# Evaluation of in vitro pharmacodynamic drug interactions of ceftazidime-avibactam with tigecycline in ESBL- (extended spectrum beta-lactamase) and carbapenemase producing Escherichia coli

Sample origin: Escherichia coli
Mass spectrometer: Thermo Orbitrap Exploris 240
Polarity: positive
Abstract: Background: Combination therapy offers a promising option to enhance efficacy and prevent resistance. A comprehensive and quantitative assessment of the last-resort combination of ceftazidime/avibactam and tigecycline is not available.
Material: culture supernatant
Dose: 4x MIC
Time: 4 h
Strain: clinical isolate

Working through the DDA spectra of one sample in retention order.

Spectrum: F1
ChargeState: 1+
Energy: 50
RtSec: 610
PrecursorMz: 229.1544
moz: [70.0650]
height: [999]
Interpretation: Composition C11H21N2O3+; not identified further. (p = 0.91).
Fragment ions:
  m/z 70.0650 C4H8N+

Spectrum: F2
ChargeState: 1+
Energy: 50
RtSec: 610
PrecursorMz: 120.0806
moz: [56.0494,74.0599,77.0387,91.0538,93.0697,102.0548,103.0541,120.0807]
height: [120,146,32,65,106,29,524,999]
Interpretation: Composition C8H10N+; not identified further. Possibly formed in the source. (p = 1.00).
Fragment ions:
  m/z 120.0807 C8H10N+ (precursor)
  m/z 103.0541 C8H7+ (NH3 lost)
  m/z 93.0697 C7H9+ (HCN lost)
  m/z 91.0538 C7H7+ (CH3N lost)
  m/z 77.0387 C6H5+ (C2H5N lost)
  m/z 56.0494 C3H6N+ (C5H4 lost)

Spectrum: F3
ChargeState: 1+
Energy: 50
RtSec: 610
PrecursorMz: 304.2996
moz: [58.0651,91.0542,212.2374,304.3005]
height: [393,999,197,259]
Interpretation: Composition C21H38N+; not identified further. Class: Benzene and substituted derivatives. (p = 1.00).
Fragment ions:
  m/z 304.3005 C21H38N+ (precursor)
  m/z 212.2374 C14H30N+ (C7H8 lost)
  m/z 91.0542 C7H7+
  m/z 58.0651 C3H8N+
